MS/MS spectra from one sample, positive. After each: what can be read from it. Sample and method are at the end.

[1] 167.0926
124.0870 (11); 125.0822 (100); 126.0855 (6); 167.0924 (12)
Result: Ion C7H11N4O+, likely [M+H]+ of C7H10N4O; structure open. Likely class: Organonitrogen compounds. Retention time: 531 s.
Fragment ions: 124.0870: C6H10N3+ loss of HNCO; 125.0822: C5H9N4+ loss of C2H2O; 167.0924: C7H11N4O+ precursor
Ranked candidates for C7H10N4O [M+H]+: 0.06 CC(=O)Nc1nc(C)nc(C)n1 (in silico); 0.05 CC(=O)Nc1nnc(C)c(C)n1 (in silico); 0.04 N-[6-(methylamino)pyrimidin-4-yl]acetamide, CNc1cc(NC(C)=O)ncn1; 0.85 none of these

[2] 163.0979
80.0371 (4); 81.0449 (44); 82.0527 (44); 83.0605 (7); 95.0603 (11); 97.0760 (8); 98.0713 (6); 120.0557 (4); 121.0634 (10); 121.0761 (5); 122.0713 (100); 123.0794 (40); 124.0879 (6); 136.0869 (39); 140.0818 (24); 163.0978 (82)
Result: The ion is C8H11N4+. Retention time: 532 s.
Fragment ions: 81.0449: C4H5N2+ loss of C4H6N2; 83.0605: C4H7N2+ loss of C4H4N2; 95.0603: C5H7N2+ loss of C3H4N2; 97.0760: C5H9N2+ loss of C3H2N2; 98.0713: C4H8N3+ loss of C4H3N; 120.0557: C6H6N3+ loss of C2H5N; 121.0761: C7H9N2+ loss of CH2N2; 122.0713: C6H8N3+ loss of C2H3N; 123.0794: C6H9N3+•; 124.0879: C6H10N3+ loss of C2HN; 136.0869: C7H10N3+ loss of HCN; 163.0978: C8H11N4+ precursor

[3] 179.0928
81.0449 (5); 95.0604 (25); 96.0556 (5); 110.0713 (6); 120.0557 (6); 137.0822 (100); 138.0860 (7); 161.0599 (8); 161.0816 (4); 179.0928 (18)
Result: The ion is C8H11N4O+. Retention time: 532 s.
Fragment ions: 81.0449: C4H5N2+ loss of C4H6N2O; 95.0604: C5H7N2+ loss of C3H4N2O; 96.0556: C4H6N3+ loss of C4H5NO; 110.0713: C5H8N3+ loss of C3H3NO; 120.0557: C6H6N3+ loss of C2H5NO; 137.0822: C6H9N4+ loss of C2H2O; 161.0816: C8H9N4+ loss of H2O; 179.0928: C8H11N4O+ precursor

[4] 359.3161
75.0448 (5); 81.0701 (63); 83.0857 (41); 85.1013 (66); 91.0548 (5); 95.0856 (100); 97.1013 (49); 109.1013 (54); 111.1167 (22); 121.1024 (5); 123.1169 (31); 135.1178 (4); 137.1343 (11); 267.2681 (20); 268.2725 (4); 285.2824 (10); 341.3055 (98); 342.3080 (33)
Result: Level 3: C21H42O4 | [M+H]+ | MG 18:0 or isomer. Retention time: 533 s.
Fragment ions: 75.0448: C3H7O2+; 81.0701: C6H9+; 83.0857: C6H11+; 85.1013: C6H13+; 95.0856: C7H11+; 97.1013: C7H13+; 109.1013: C8H13+; 111.1167: C8H15+; 267.2681: C18H35O+ loss of C3H8O3; 341.3055: C21H41O3+ loss of H2O

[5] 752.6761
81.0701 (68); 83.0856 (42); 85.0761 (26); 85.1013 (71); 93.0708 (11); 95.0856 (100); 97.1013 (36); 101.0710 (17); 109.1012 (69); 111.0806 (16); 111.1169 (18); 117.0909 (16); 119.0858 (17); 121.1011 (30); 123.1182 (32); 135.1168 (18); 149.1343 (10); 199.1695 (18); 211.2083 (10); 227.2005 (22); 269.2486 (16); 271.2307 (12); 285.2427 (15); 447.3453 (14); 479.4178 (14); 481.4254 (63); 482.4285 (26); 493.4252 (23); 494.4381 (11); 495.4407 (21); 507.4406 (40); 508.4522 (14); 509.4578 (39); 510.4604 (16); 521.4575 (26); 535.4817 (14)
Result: triacylglycerol; TG 43:1; C46H86O6; [M+NH4]+. Retention time: 533 s.
Fragment ions: 81.0701: C6H9+; 83.0856: C6H11+; 85.1013: C6H13+; 93.0708: C7H9+; 95.0856: C7H11+; 97.1013: C7H13+; 109.1012: C8H13+; 111.0806: C7H11O+; 111.1169: C8H15+; 117.0909: C6H13O2+; 119.0858: C9H11+; 199.1695: C12H23O2+; 227.2005: C14H27O2+; 269.2486: C17H33O2+; 271.2307: C19H29N+•; 285.2427: C17H33O3+; 481.4254: C30H57O4+; 493.4252: C31H57O4+; 495.4407: C31H59O4+; 507.4406: C32H59O4+; 509.4578: C32H61O4+; 521.4575: C33H61O4+

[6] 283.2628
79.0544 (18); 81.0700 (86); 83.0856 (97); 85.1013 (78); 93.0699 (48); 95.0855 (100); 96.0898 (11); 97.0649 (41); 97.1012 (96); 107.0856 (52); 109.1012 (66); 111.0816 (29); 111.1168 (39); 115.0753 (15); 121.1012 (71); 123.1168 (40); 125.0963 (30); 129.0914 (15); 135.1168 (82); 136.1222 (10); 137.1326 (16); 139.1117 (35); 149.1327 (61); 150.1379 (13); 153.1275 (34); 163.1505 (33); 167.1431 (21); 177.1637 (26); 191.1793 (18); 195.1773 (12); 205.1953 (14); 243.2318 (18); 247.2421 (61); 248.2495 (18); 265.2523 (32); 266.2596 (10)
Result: [M+H]+ of C18H34O2. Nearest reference: FA 18:1; the fit is partial. Double-bond position and branching are not determined. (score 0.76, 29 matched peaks). Retention time: 535 s.
Fragment ions: 79.0544: C6H7+; 81.0700: C6H9+; 83.0856: C6H11+; 85.1013: C6H13+; 93.0699: C7H9+; 95.0855: C7H11+; 97.0649: C6H9O+; 97.1012: C7H13+; 107.0856: C8H11+; 109.1012: C8H13+; 111.1168: C8H15+; 125.0963: C8H13O+; 137.1326: C10H17+; 139.1117: C9H15O+; 149.1327: C11H17+; 167.1431: C11H19O+; 247.2421: C18H31+ loss of 2 H2O; 265.2523: C18H33O+ loss of H2O

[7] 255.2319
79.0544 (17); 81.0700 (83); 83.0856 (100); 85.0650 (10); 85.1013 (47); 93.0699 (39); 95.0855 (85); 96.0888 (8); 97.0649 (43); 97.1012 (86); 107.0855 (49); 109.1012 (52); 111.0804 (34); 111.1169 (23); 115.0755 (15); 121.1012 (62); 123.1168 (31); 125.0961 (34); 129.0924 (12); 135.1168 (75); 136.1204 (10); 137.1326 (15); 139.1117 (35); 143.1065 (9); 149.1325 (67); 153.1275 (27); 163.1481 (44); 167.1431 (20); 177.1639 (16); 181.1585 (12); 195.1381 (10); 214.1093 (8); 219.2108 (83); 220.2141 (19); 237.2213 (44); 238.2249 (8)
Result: The ion is C16H31O2+. Likely class: Fatty Acyls. Retention time: 536 s.
Fragment ions: 79.0544: C6H7+; 81.0700: C6H9+; 83.0856: C6H11+; 85.0650: C5H9O+; 85.1013: C6H13+; 93.0699: C7H9+; 95.0855: C7H11+; 97.0649: C6H9O+; 97.1012: C7H13+; 107.0855: C8H11+; 109.1012: C8H13+; 111.0804: C7H11O+; 111.1169: C8H15+; 115.0755: C6H11O2+; 125.0961: C8H13O+; 137.1326: C10H17+; 139.1117: C9H15O+; 143.1065: C8H15O2+; 153.1275: C10H17O+; 167.1431: C11H19O+ loss of C5H12O; 177.1639: C13H21+ loss of C3H10O2; 181.1585: C12H21O+ loss of C4H10O; 219.2108: C16H27+ loss of 2 H2O; 237.2213: C16H29O+ loss of H2O

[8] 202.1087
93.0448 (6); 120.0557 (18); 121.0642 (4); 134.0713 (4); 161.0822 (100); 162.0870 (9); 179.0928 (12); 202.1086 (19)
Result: The ion is C10H12N5+. Retention time: 537 s.
Fragment ions: 93.0448: C5H5N2+; 120.0557: C6H6N3+ loss of C4H6N2; 134.0713: C7H8N3+ loss of C3H4N2; 161.0822: C8H9N4+ loss of C2H3N; 202.1086: C10H12N5+ precursor

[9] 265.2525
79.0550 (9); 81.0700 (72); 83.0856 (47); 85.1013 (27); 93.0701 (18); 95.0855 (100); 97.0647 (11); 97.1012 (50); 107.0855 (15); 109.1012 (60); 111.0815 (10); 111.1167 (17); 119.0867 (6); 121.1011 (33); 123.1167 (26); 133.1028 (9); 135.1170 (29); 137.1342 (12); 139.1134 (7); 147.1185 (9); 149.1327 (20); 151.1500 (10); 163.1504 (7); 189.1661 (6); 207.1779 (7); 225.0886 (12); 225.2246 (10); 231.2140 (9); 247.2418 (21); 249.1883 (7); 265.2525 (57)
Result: The ion is C18H33O+. Retention time: 538 s.
Fragment ions: 79.0550: C6H7+; 81.0700: C6H9+; 83.0856: C6H11+; 85.1013: C6H13+; 93.0701: C7H9+; 95.0855: C7H11+; 97.0647: C6H9O+; 97.1012: C7H13+; 107.0855: C8H11+; 109.1012: C8H13+; 111.1167: C8H15+; 149.1327: C11H17+; 247.2418: C18H31+ loss of H2O; 265.2525: C18H33O+ precursor

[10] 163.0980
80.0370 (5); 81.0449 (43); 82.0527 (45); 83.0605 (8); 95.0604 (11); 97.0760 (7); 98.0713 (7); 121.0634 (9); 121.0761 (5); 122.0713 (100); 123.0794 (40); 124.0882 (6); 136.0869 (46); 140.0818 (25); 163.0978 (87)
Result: The ion is C8H11N4+. Retention time: 538 s.
Fragment ions: 81.0449: C4H5N2+ loss of C4H6N2; 83.0605: C4H7N2+ loss of C4H4N2; 95.0604: C5H7N2+ loss of C3H4N2; 97.0760: C5H9N2+ loss of C3H2N2; 98.0713: C4H8N3+ loss of C4H3N; 121.0761: C7H9N2+ loss of CH2N2; 122.0713: C6H8N3+ loss of C2H3N; 123.0794: C6H9N3+•; 136.0869: C7H10N3+ loss of HCN; 163.0978: C8H11N4+ precursor

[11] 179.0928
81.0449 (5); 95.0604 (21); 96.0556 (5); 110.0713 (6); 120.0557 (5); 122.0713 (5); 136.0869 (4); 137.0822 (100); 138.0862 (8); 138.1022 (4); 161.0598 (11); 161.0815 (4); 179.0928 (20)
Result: The ion is C8H11N4O+. Retention time: 538 s.
Fragment ions: 81.0449: C4H5N2+ loss of C4H6N2O; 95.0604: C5H7N2+ loss of C3H4N2O; 96.0556: C4H6N3+ loss of C4H5NO; 110.0713: C5H8N3+ loss of C3H3NO; 120.0557: C6H6N3+ loss of C2H5NO; 122.0713: C6H8N3+ loss of C2H3NO; 136.0869: C7H10N3+ loss of HNCO; 137.0822: C6H9N4+ loss of C2H2O; 161.0815: C8H9N4+ loss of H2O; 179.0928: C8H11N4O+ precursor

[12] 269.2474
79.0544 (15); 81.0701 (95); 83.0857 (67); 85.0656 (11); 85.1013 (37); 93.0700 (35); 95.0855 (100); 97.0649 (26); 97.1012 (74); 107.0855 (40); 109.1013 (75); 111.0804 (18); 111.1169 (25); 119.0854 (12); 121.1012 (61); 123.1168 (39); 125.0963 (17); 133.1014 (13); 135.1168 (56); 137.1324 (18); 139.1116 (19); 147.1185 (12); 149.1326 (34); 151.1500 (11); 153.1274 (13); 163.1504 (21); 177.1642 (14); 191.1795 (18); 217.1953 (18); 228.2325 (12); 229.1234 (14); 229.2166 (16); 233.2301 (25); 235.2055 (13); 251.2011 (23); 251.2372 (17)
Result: Ion C17H33O2+, likely [M+H]+ of C17H32O2; structure open. Retention time: 539 s.
Fragment ions: 79.0544: C6H7+; 81.0701: C6H9+; 83.0857: C6H11+; 85.0656: C5H9O+; 85.1013: C6H13+; 93.0700: C7H9+; 95.0855: C7H11+; 97.0649: C6H9O+; 97.1012: C7H13+; 107.0855: C8H11+; 109.1013: C8H13+; 111.0804: C7H11O+; 111.1169: C8H15+; 119.0854: C9H11+; 125.0963: C8H13O+; 133.1014: C10H13+; 137.1324: C10H17+; 139.1116: C9H15O+; 153.1274: C10H17O+; 191.1795: C14H23+ loss of C3H10O2; 217.1953: C16H25+ loss of CH8O2; 229.2166: C14H29O2+ loss of C3H4; 235.2055: C16H27O+ loss of CH6O; 251.2372: C17H31O+ loss of H2O

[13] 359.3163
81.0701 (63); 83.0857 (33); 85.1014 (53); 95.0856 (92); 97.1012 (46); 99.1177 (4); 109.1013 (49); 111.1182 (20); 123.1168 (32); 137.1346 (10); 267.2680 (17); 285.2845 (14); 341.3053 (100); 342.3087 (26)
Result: Level 3: C21H42O4 | [M+H]+ | MG 18:0 or isomer. Retention time: 539 s.
Fragment ions: 81.0701: C6H9+; 83.0857: C6H11+; 85.1014: C6H13+; 95.0856: C7H11+; 97.1012: C7H13+; 99.1177: C7H15+; 109.1013: C8H13+; 267.2680: C18H35O+ loss of C3H8O3; 341.3053: C21H41O3+ loss of H2O

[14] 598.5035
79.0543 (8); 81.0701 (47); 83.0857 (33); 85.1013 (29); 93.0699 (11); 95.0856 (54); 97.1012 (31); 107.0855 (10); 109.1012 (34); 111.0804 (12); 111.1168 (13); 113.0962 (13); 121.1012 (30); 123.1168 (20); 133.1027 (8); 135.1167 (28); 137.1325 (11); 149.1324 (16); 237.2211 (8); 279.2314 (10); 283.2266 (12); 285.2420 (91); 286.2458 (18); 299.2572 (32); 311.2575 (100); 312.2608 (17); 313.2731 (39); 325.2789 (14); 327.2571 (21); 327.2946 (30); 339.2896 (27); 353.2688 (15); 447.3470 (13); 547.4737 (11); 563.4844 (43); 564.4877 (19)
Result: The ion is C35H68NO6+. Likely class: Glycerolipids. This ion alone may not settle the call. Retention time: 540 s.
Fragment ions: 79.0543: C6H7+; 81.0701: C6H9+; 83.0857: C6H11+; 85.1013: C6H13+; 93.0699: C7H9+; 95.0856: C7H11+; 97.1012: C7H13+; 107.0855: C8H11+; 109.1012: C8H13+; 111.0804: C7H11O+; 111.1168: C8H15+; 113.0962: C7H13O+; 137.1325: C10H17+; 149.1324: C11H17+; 237.2211: C16H29O+; 279.2314: C18H31O2+; 283.2266: C17H31O3+; 285.2420: C17H33O3+; 299.2572: C18H35O3+; 311.2575: C19H35O3+; 313.2731: C19H37O3+; 327.2571: C22H33NO+•; 339.2896: C21H39O3+; 353.2688: C21H37O4+

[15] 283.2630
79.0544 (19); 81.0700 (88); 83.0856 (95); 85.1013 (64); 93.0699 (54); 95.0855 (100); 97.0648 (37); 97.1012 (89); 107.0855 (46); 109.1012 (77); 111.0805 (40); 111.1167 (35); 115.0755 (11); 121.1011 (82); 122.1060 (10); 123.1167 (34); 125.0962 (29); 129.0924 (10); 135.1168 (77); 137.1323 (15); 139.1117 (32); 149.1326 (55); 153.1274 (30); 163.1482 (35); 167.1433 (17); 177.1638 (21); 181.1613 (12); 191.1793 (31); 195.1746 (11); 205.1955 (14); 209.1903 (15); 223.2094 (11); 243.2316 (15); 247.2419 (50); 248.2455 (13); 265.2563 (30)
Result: Level 3: C18H34O2 | [M+H]+ | FA 18:1 or isomer. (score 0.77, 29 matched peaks). Retention time: 541 s.
Fragment ions: 79.0544: C6H7+; 81.0700: C6H9+; 83.0856: C6H11+; 85.1013: C6H13+; 93.0699: C7H9+; 95.0855: C7H11+; 97.0648: C6H9O+; 97.1012: C7H13+; 107.0855: C8H11+; 109.1012: C8H13+; 111.0805: C7H11O+; 111.1167: C8H15+; 125.0962: C8H13O+; 137.1323: C10H17+; 139.1117: C9H15O+; 149.1326: C11H17+; 167.1433: C11H19O+; 247.2419: C18H31+ loss of 2 H2O

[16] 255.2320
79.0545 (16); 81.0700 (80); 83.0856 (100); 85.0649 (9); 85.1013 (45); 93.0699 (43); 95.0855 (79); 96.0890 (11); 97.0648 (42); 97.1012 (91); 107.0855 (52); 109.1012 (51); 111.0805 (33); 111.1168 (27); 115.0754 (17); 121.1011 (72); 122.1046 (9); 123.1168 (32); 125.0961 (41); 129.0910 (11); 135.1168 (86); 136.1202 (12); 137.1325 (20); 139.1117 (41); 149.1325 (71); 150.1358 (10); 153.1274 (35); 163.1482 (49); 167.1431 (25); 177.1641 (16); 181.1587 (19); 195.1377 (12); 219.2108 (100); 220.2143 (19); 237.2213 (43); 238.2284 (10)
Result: The ion is C16H31O2+. Retention time: 542 s.
Fragment ions: 79.0545: C6H7+; 81.0700: C6H9+; 83.0856: C6H11+; 85.0649: C5H9O+; 85.1013: C6H13+; 93.0699: C7H9+; 95.0855: C7H11+; 97.0648: C6H9O+; 97.1012: C7H13+; 107.0855: C8H11+; 109.1012: C8H13+; 111.0805: C7H11O+; 111.1168: C8H15+; 115.0754: C6H11O2+; 125.0961: C8H13O+; 129.0910: C7H13O2+; 137.1325: C10H17+; 139.1117: C9H15O+; 153.1274: C10H17O+; 167.1431: C11H19O+ loss of C5H12O; 177.1641: C13H21+ loss of C3H10O2; 181.1587: C12H21O+ loss of C4H10O; 219.2108: C16H27+ loss of 2 H2O; 237.2213: C16H29O+ loss of H2O

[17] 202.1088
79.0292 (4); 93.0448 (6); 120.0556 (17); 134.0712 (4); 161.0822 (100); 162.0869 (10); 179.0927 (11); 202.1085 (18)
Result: The ion is C10H12N5+. Retention time: 543 s.
Fragment ions: 79.0292: C4H3N2+; 93.0448: C5H5N2+; 120.0556: C6H6N3+ loss of C4H6N2; 134.0712: C7H8N3+ loss of C3H4N2; 161.0822: C8H9N4+ loss of C2H3N; 202.1085: C10H12N5+ precursor

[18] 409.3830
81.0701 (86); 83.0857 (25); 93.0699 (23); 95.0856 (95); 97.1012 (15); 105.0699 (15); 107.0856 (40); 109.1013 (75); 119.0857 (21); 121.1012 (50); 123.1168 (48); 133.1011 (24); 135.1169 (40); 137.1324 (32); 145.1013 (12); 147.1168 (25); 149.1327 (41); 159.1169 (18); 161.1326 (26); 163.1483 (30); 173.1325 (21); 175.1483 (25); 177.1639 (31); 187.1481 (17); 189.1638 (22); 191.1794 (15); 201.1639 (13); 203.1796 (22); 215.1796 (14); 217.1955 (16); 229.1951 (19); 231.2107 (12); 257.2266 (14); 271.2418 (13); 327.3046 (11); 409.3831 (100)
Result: The ion is C30H49+. Retention time: 543 s.
Fragment ions: 81.0701: C6H9+; 83.0857: C6H11+; 93.0699: C7H9+; 95.0856: C7H11+; 97.1012: C7H13+; 105.0699: C8H9+; 107.0856: C8H11+; 109.1013: C8H13+; 119.0857: C9H11+; 133.1011: C10H13+; 137.1324: C10H17+; 145.1013: C11H13+; 147.1168: C11H15+; 149.1327: C11H17+; 159.1169: C12H15+; 161.1326: C12H17+; 163.1483: C12H19+; 173.1325: C13H17+; 175.1483: C13H19+; 177.1639: C13H21+; 187.1481: C14H19+; 189.1638: C14H21+; 191.1794: C14H23+; 201.1639: C15H21+; 203.1796: C15H23+; 215.1796: C16H23+; 217.1955: C16H25+; 229.1951: C17H25+; 231.2107: C17H27+; 257.2266: C19H29+; 271.2418: C20H31+; 327.3046: C24H39+ loss of C6H10; 409.3831: C30H49+ precursor

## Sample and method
Organisms in the study include: Homo sapiens, Propionibacterium acnes
Mass spectrometer: Q Exactive
Preparation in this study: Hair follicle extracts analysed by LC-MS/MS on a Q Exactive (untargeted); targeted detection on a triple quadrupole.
Title: hair follicles propimycin detection
